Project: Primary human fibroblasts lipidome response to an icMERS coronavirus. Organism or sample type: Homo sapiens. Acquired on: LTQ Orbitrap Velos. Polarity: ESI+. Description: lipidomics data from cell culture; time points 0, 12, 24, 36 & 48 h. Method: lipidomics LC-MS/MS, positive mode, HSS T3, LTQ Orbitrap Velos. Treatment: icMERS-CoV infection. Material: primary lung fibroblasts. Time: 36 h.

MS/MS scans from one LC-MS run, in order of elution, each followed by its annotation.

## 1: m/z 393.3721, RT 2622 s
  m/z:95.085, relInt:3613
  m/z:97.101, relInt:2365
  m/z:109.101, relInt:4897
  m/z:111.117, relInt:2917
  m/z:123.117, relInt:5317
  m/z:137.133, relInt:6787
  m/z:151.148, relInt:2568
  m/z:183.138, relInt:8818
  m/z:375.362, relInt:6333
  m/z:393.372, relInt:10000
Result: Best ion formula, uncertain: C26H49O2+.

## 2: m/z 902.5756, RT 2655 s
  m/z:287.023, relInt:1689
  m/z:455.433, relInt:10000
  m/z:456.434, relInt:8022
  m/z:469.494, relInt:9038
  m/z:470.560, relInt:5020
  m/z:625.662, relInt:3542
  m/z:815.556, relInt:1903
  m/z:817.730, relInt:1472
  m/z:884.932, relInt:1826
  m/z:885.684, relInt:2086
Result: The ion is C47H85NO13P+. Likely class: Glycerophospholipids. Another ion of the same compound would help confirm this.

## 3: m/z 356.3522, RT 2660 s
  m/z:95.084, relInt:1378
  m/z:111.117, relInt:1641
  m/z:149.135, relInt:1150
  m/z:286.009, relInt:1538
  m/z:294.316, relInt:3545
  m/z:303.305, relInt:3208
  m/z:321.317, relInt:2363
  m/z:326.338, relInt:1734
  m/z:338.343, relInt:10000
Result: The ion is C22H46NO2+.

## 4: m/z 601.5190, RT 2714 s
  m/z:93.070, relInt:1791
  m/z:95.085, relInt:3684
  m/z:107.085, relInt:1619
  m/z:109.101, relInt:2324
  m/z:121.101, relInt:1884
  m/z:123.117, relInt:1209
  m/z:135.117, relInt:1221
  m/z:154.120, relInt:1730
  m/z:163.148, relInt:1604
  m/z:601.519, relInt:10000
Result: C39H69O4+; most likely C39H70O5 as [M+H-H2O]+. No structure assigned. Likely class: Glycerolipids.

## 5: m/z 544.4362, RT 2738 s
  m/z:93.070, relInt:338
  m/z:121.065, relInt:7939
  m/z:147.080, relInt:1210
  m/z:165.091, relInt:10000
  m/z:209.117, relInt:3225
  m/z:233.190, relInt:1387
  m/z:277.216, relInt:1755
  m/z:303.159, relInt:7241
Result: The ion is C34H58NO4+.

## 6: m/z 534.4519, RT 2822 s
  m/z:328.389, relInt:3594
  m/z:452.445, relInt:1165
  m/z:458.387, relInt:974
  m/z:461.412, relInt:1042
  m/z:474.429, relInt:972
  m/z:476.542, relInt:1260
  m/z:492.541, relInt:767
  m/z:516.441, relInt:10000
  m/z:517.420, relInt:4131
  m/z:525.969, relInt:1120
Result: The ion is C33H60NO4+.

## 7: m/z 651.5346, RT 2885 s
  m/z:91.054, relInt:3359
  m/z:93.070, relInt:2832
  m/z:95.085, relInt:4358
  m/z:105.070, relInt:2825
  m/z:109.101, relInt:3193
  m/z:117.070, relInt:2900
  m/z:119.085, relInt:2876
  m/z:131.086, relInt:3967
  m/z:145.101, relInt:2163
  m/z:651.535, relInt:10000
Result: Assigned ions: 131.086 C10H11+, 119.085 C9H11+, 117.070 C9H9+, 109.101 C8H13+, 95.085 C7H11+, 91.054 C7H7+. C43H71O4+; most likely C43H72O5 as [M+H-H2O]+. No structure assigned. Likely class: Glycerolipids.

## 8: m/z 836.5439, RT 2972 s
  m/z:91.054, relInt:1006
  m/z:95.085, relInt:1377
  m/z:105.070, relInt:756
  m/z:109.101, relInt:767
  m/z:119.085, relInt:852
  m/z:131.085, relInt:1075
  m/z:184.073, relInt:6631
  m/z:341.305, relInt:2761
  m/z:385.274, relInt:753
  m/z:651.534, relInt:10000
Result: Peaks explained: 341.305 C21H41O3+, 95.085 C7H11+. PS 40:6, C46H78NO10P, [M+H]+; phosphatidylserine by its class-specific fragments. Sum composition; the individual chains are not resolved.

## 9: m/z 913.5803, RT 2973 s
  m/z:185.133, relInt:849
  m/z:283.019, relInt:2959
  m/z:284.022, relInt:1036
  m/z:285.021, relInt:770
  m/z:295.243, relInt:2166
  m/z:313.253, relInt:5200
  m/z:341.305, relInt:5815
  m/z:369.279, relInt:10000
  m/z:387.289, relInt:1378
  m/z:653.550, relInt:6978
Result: C49H86O13P+; most likely C49H85O13P as [M+H]+. No structure assigned. Likely class: Glycerophospholipids.

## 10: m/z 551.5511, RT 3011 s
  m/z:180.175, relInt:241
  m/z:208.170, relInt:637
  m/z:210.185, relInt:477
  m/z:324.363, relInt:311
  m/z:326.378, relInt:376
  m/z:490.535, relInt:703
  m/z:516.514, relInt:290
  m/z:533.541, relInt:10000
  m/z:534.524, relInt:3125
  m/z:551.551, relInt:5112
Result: Assigned ions: 534.524 C35H68NO2+, 533.541 C35H69N2O+, 490.535 C34H68N+, 210.185 C13H24NO+, 208.170 C13H22NO+. The ion is C35H71N2O2+.

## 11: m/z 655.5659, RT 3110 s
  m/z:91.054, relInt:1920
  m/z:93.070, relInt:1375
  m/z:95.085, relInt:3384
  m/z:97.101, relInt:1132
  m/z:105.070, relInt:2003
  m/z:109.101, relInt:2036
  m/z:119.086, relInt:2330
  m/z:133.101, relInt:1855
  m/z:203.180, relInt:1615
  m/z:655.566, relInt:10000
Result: C43H75O4+; most likely C43H76O5 as [M+H-H2O]+. No structure assigned. Likely class: Glycerolipids.

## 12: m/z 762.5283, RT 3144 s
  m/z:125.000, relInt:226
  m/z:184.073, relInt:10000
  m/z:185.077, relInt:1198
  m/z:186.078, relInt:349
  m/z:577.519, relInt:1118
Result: Fragments: 577.519 C37H69O4+, 184.073 C5H15NO4P+. C40H77NO10P+; most likely C40H76NO10P as [M+H]+. No structure assigned. Likely class: Glycerophospholipids.
